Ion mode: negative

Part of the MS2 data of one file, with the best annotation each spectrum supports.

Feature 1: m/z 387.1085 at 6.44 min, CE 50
Big peaks: 121.0290 [C7H5O2-] 265.0717 [C13H13O6- loss of C7H6O2] 369.1003 387.1080 [C20H19O8- (precursor)]
Mid-size peaks: 325.1074 [C19H17O5- loss of CH2O3]
Assignment: The ion is C20H19O8-. Confidence 0.99.

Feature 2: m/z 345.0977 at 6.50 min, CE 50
Big peaks: 345.0982 [C18H17O7- (precursor)]
Mid-size peaks: 301.1079 [C17H17O5- loss of CO2] 315.0869 [C17H15O6- loss of CH2O] 330.0755 [C17H14O7-•]
Small peaks: 269.0832 272.0708 286.0858 316.0894
Assignment: C18H17O7-; most likely C18H18O7 as [M-H]-. No structure assigned. Confidence 0.95.
Chance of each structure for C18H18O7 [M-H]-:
COc1cc(C2Oc3c(OC)cc(C(=O)O)cc3C2CO)ccc1O, p=0.20
Daldinolide A, COc1cc(C)cc(C2(O)OC(=O)c3c(OC)cc(O)cc32)c1OC, p=0.04
something else, p=0.76

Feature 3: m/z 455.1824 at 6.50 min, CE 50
Big peaks: 134.0385 149.0613 [C9H9O2-] 305.1145 [C15H17N2O5- loss of C9H10O2] 455.1816 [C24H27N2O7- (precursor)]
Small peaks: 135.0474 261.1250 [C14H17N2O3- loss of C10H10O4] 367.0826 [C20H15O7- loss of C4H12N2]
Assignment: The ion is C24H27N2O7-. Class: Cinnamic acids and derivatives. Confidence 0.95.

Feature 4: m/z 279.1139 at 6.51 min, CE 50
Big peaks: 136.0409 [C7H6NO2- loss of C10H9N] 159.0932 [C10H11N2- loss of C7H4O2] 279.1147 [C17H15N2O2- (precursor)]
Mid-size peaks: 93.0340 [C6H5O- loss of C11H10N2O]
Small peaks: 92.0263 160.0955
Assignment: C17H15N2O2-; most likely C17H16N2O2 as [M-H]-. No structure assigned. Class: Indoles and derivatives. Confidence 0.99.
Chance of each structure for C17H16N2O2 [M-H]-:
4-hydroxy-N-[2-(1H-indol-3-yl)ethyl]benzamide, O=C(NCCc1c[nH]c2ccccc12)c1ccc(O)cc1, p=0.48
2-hydroxy-N-[2-(1H-indol-3-yl)ethyl]benzamide, O=C(NCCc1c[nH]c2ccccc12)c1ccccc1O, p=0.06
something else, p=0.46

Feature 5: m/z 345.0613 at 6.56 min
Big peaks: 345.0623 [C17H13O8- (precursor)]
Small peaks: 329.0348 331.0462 [C16H11O8- loss of CH2] 332.0492
Assignment: The ion is C17H13O8-. Confidence 0.98.

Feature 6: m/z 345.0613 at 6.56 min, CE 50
Big peaks: 328.0594 [C17H12O7-•] 345.0621 [C17H13O8- (precursor)]
Mid-size peaks: 285.0410 [C15H9O6- loss of C2H4O2] 313.0359 [C16H9O7- loss of CH4O] 314.0421 329.0623
Small peaks: 192.0069 242.0226 270.0173 299.0207
Assignment: The ion is C17H13O8-. Confidence 0.99.

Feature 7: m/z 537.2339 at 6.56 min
Big peaks: 491.2281 [C26H35O9- loss of CH2O2]
Mid-size peaks: 492.2313
Small peaks: 493.2360 494.2380
Assignment: The ion is C27H37O11-. Confidence 0.98.

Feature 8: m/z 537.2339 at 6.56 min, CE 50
Big peaks: 447.2391 [C25H35O7- loss of C2H2O4]
Mid-size peaks: 448.2425
Small peaks: 59.0133 101.0236 449.2479 491.2275
Assignment: The ion is C27H37O11-. Confidence 0.95.

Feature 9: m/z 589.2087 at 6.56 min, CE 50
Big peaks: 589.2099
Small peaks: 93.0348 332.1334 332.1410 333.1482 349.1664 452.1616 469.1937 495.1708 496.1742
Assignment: No confident match or formula.

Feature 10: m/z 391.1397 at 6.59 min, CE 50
Big peaks: 181.0509 [C9H9O4-] 272.1057 [C16H16O4-•]
Mid-size peaks: 287.1280 [C17H19O4- loss of C3H4O4] 331.1178 [C18H19O6- loss of C2H4O2]
Small peaks: 166.0271 182.0555 209.0831 391.1400 [C20H23O8- (precursor)]
Assignment: The ion is C20H23O8-. Confidence 0.95.

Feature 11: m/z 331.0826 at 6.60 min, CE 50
Big peaks: 272.0695 [C15H12O5-•] 331.0821 [C17H15O7- (precursor)]
Small peaks: 177.0207 201.0557 [C12H9O3- loss of C5H6O4] 229.0498 [C13H9O4- loss of C4H6O3] 256.0412 271.0620 273.0715 274.0722 316.0578
Assignment: C17H15O7-; most likely C17H16O7 as [M-H]-. No structure assigned. Confidence 0.90.

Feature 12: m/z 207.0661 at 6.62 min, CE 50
Big peaks: 177.0197 [C9H5O4- loss of C2H6] 192.0429 [C10H8O4-•]
Mid-size peaks: 105.0339 [C7H5O- loss of C4H6O3] 121.0303 [C7H5O2- loss of C4H6O2]
Assignment: C11H11O4-; most likely C11H12O4 as [M-H]-. No structure assigned. Confidence 0.98.
Chance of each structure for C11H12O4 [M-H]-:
Methyl ferulate, COC(=O)C=Cc1ccc(O)c(OC)c1, p=0.36
Sinapaldehyde, COc1cc(C=CC=O)cc(OC)c1O, p=0.06
1-(4-hydroxy-3,5-dimethoxyphenyl)prop-2-en-1-one, C=CC(=O)c1cc(OC)c(O)c(OC)c1, p=0.05
something else, p=0.53

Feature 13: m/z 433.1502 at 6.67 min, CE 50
Big peaks: 433.1508 [C22H25O9- (precursor)]
Mid-size peaks: 373.1296 [C20H21O7- loss of C2H4O2] 403.1388 [C21H23O8- loss of CH2O] 418.1271 [C21H22O9-•]
Small peaks: 138.0325 [C7H6O3-•] 374.1346 385.1290 [C21H21O7- loss of CH4O2] 403.1044 [C20H19O9- loss of C2H6] 404.1436 419.1313
Assignment: The ion is C22H25O9-. Confidence 0.99.

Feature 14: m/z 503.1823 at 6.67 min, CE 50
Big peaks: 473.1721 [C27H25N2O6- loss of CH2O] 503.1829 [C28H27N2O7- (precursor)]
Mid-size peaks: 474.1791 [C27H26N2O6-•] 485.1723 [C28H25N2O6- loss of H2O]
Small peaks: 93.0347 [C6H5O-] 320.0924 [C19H14NO4- loss of C9H13NO3] 366.1393 470.1477 485.1860 486.1738
Assignment: The ion is C28H27N2O7-. Confidence 0.98.

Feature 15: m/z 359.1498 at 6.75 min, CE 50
Big peaks: 229.0867 [C14H13O3- loss of C6H10O3] 287.1291 [C17H19O4- loss of C3H4O2] 359.1495 [C20H23O6- (precursor)]
Mid-size peaks: 288.1318
Small peaks: 183.0804 185.0971 [C13H13O- loss of C7H10O5] 186.0996 230.0906 243.1402
Assignment: C20H23O6-; most likely C20H24O6 as [M-H]-. No structure assigned. Confidence 0.98.
Chance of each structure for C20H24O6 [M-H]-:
CCOC(=O)C1=C2CC3C(C)(C=C2OC1=O)C1CC1C31COC(C)(C)O1, p=0.32
CCOC(=O)c1c(C)c2c(c(C3C=CCCC3)c1O)OC(C)(C)OC2=O, p=0.07
C=CCc1c(O)c(C(=O)OCC)c(CC(=C)C)c2c1OC(C)(C)OC2=O, p=0.04
something else, p=0.57

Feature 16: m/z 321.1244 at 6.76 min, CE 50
Big peaks: 119.0502 [C8H7O- (piece *C=Cc1ccc(O)cc1)] 321.1245 [C19H17N2O3- (precursor)]
Mid-size peaks: 145.0293 [C9H5O2- (piece *C(=O)C=Cc1ccc(O)cc1)] 158.0613 [C10H8NO- (piece *CCc1c[nH]c2ccc(O)cc12)] 175.0878 [C10H11N2O- (piece *NCCc1c[nH]c2ccc(O)cc12)] 201.0673 [C11H9N2O2- (piece *C(=O)NCCc1c[nH]c2ccc(O)cc12)]
Small peaks: 120.0536 162.0560 [C9H8NO2- (piece *NC(=O)C=Cc1ccc(O)cc1)] 176.0912 202.0696
Assignment: Level 2: N-(p-Coumaroyl) serotonin | C19H18N2O3 | [M-H]- | O=C(C=Cc1ccc(O)cc1)NCCc1c[nH]c2ccc(O)cc12 Isomers are not excluded. Belongs to Organoheterocyclic compounds > Indoles and derivatives.

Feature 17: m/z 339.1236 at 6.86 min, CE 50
Big peaks: 309.0761 [C18H13O5- loss of C2H6] 324.1009 [C19H16O5-•] 339.1233 [C20H19O5- (precursor)]
Mid-size peaks: 325.1056
Small peaks: 235.0770 263.0725 281.0807 296.1059 308.1044 310.0799
Assignment: C20H19O5-; most likely C20H20O5 as [M-H]-. No structure assigned. Confidence 0.96.

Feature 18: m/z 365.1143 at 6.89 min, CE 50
Big peaks: 189.0675 [C10H9N2O2- loss of C10H8O3] 365.1143 [C20H17N2O5- (precursor)]
Mid-size peaks: 160.0398 [C9H6NO2-]
Small peaks: 134.0374 [C8H6O2-•] 147.0322 [C8H5NO2-•] 149.0615 [C9H9O2-] 172.0412 [C10H6NO2- loss of C10H11NO3] 190.0688 192.0675 [C10H10NO3- loss of C10H7NO2] 217.0637
Assignment: C20H17N2O5-; most likely C20H18N2O5 as [M-H]-. No structure assigned. Confidence 0.95.

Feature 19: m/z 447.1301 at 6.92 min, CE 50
Big peaks: 223.0619 [C11H11O5-]
Mid-size peaks: 224.0681
Small peaks: 164.0491 179.0707 [C10H11O3-] 191.0338 208.0362 225.0663 373.1299 [C20H21O7- loss of C2H2O3] 403.1402 [C21H23O8- loss of CO2] 447.1307 [C22H23O10- (precursor)]
Assignment: The ion is C22H23O10-. Confidence 0.96.

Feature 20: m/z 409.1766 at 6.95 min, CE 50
Big peaks: 119.0500 [C8H7O-] 149.0604 [C9H9O2-] 259.1084 [C14H15N2O3- loss of C9H10O2] 289.1192 [C15H17N2O4- loss of C8H8O] 409.1768 [C23H25N2O5- (precursor)]
Mid-size peaks: 134.0375 [C8H6O2-•] 135.0449 [C8H7O2-] 260.1123 290.1226
Small peaks: 274.0965
Assignment: The ion is C23H25N2O5-. Class: Cinnamic acids and derivatives. Confidence 1.00.

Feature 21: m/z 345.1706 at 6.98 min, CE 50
Big peaks: 345.1704 [C20H25O5- (precursor)]
Mid-size peaks: 197.0971 [C14H13O- loss of C6H12O4]
Small peaks: 185.0992 195.0818 [C14H11O- loss of C6H14O4] 198.0975 215.0709 [C13H11O3- loss of C7H14O2] 215.1081 [C14H15O2- loss of C6H10O3] 243.1381 [C16H19O2- loss of C4H6O3] 273.1134 [C16H17O4- loss of C4H8O] 273.1548
Assignment: C20H25O5-; most likely C20H26O5 as [M-H]-. No structure assigned. Confidence 0.94.

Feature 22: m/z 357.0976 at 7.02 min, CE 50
Big peaks: 357.0981 [C19H17O7- (precursor)]
Mid-size peaks: 298.0851 [C17H14O5-•]
Small peaks: 227.0749 342.0752 [C18H14O7-•]
Assignment: C19H17O7-; most likely C19H18O7 as [M-H]-. No structure assigned. Confidence 0.90.

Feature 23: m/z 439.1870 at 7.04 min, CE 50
Big peaks: 149.0607 [C9H9O2-] 289.1202 [C15H17N2O4- loss of C9H10O2] 439.1878 [C24H27N2O6- (precursor)]
Mid-size peaks: 134.0368 [C8H6O2-•] 290.1226
Small peaks: 135.0452 [C8H7O2-] 150.0638 247.1081 274.0957 424.1649
Assignment: The ion is C24H27N2O6-. Class: Cinnamic acids and derivatives. Confidence 1.00.

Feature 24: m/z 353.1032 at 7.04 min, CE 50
Big peaks: 323.0553 [C18H11O6- loss of C2H6] 338.0789 [C19H14O6-•] 353.1051 [C20H17O6- (precursor)]
Mid-size peaks: 279.0670 [C17H11O4- loss of C3H6O2] 294.0883 310.0826 322.0836 323.0904 324.0602 339.0826
Assignment: The ion is C20H17O6-. Confidence 0.98.

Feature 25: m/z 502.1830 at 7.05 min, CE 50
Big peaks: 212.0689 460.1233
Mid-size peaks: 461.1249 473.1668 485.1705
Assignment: Unknown.

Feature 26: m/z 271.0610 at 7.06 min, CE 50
Big peaks: 256.0371 [C14H8O5-•] 271.0595 [C15H11O5- (precursor)]
Mid-size peaks: 257.0405
Small peaks: 239.0363
Assignment: C15H11O5-; most likely C15H12O5 as [M-H]-. No structure assigned. Confidence 0.98.
Chance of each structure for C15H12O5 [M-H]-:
Rubrofusarin, COc1cc(O)c2c(O)c3c(=O)cc(C)oc3cc2c1, p=0.36
alternariol monomethyl ether, COc1cc(O)c2c(=O)oc3cc(O)cc(C)c3c2c1, p=0.04
something else, p=0.60

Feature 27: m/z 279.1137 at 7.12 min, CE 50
Big peaks: 158.0609 [C10H8NO- loss of C7H7NO] 279.1137 [C17H15N2O2- (precursor)]
Mid-size peaks: 41.9984 [CNO-] 120.0450 [C7H6NO- loss of C10H9NO] 157.0526 [C10H7NO-•] 159.0651
Small peaks: 121.0482 129.0591 130.0645 131.0374
Assignment: The ion is C17H15N2O2-. Class: Indoles and derivatives. Confidence 0.99.

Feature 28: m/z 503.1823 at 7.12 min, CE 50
Big peaks: 473.1712 [C27H25N2O6- loss of CH2O] 474.1760
Mid-size peaks: 485.1721 [C28H25N2O6- loss of H2O]
Small peaks: 308.0966 460.1274 475.1804 485.1569 486.1738 487.1824 503.1788 [C28H27N2O7- (precursor)]
Assignment: The ion is C28H27N2O7-. Confidence 0.98.

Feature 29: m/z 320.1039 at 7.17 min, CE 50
Big peaks: 200.0834 [C11H10N3O- loss of C7H4O2] 320.1045 [C18H14N3O3- (precursor)]
Small peaks: 136.0409 201.0863
Assignment: C18H14N3O3-; most likely C18H15N3O3 as [M-H]-. No structure assigned. Confidence 0.91.

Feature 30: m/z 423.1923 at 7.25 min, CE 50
Big peaks: 273.1240 [C15H17N2O3- loss of C9H10O2] 303.1361 423.1924 [C24H27N2O5- (precursor)]
Mid-size peaks: 134.0373 [C8H6O2-•] 149.0626
Small peaks: 119.0511 [C8H7O-] 274.1277
Assignment: The ion is C24H27N2O5-. Confidence 0.97.

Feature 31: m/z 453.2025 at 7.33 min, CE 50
Big peaks: 303.1354 [C16H19N2O4- loss of C9H10O2] 453.2031 [C25H29N2O6- (precursor)]
Mid-size peaks: 134.0368 [C8H6O2-•] 149.0607 [C9H9O2-]
Small peaks: 135.0445 [C8H7O2-] 175.0414 261.1232 288.1130 304.1387 438.1798
Assignment: The ion is C25H29N2O6-. Class: Cinnamic acids and derivatives. Confidence 1.00.

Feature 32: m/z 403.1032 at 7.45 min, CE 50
Big peaks: 328.0595 [C17H12O7-•] 403.1040 [C20H19O9- (precursor)]
Mid-size peaks: 285.0396 [C15H9O6- loss of C5H10O3] 313.0350 [C16H9O7- loss of C4H10O2] 329.0637
Small peaks: 270.0169
Assignment: The ion is C20H19O9-. Class: Flavonoids. Confidence 0.99.

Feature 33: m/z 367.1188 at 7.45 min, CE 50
Big peaks: 321.0784 322.0856 [C19H14O5-•] 336.1008 [C20H16O5-•] 337.0721 [C19H13O6- loss of C2H6] 352.0960 [C20H16O6-•] 367.1234
Mid-size peaks: 278.0566 279.0618 337.1086 [C20H17O5- loss of CH2O] 367.1168 [C21H19O6- (precursor)]
Assignment: C21H19O6-; most likely C21H20O6 as [M-H]-. No structure assigned. Confidence 0.95.

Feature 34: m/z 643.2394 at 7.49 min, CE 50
Big peaks: 195.0667 [C10H11O4-] 225.0772 [C11H13O5-] 417.1558 [C22H25O8-] 595.2172 [C32H35O11- loss of CH4O2] 643.2407 [C33H39O13- (precursor)]
Mid-size peaks: 180.0438 [C9H8O4-•] 210.0534 [C10H10O5-•] 226.0792
Small peaks: 418.1583 596.2193
Assignment: The ion is C33H39O13-. Class: Furanoid lignans. Confidence 0.99.

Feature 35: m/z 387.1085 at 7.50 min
Big peaks: 301.0720 [C16H13O6- loss of C4H6O2]
Mid-size peaks: 302.0745
Small peaks: 303.0746 303.0822
Assignment: The ion is C20H19O8-. Confidence 0.93.

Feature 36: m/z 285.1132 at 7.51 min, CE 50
Big peaks: 183.0811 [C13H11O- loss of C4H6O3] 241.1232 [C16H17O2- loss of CO2] 285.1133 [C17H17O4- (precursor)]
Mid-size peaks: 211.0758 [C14H11O2- loss of C3H6O2]
Small peaks: 226.0990
Assignment: The ion is C17H17O4-. Confidence 1.00.

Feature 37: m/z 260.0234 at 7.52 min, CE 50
Big peaks: 138.0566 [C7H8NO2- loss of C2H2O4S] 180.0669 [C9H10NO3- loss of SO3]
Mid-size peaks: 123.0327 [C6H5NO2-•] 260.0242 [C9H10NO6S- (precursor)]
Small peaks: 122.0236
Assignment: C9H10NO6S-; most likely C9H11NO6S as [M-H]-. No structure assigned. Confidence 0.93.
Chance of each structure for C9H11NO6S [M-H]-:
tyrosine O-sulfate, NC(Cc1ccc(OS(=O)(=O)O)cc1)C(=O)O, p=0.33
something else, p=0.67

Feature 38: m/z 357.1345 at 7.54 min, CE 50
Big peaks: 285.1140 [C17H17O4- loss of C3H4O2]
Mid-size peaks: 286.1168
Small peaks: 183.0811 [C13H11O- loss of C7H10O5] 184.0827 211.0762 227.0707 241.1230
Assignment: The ion is C20H21O6-. Confidence 0.94.
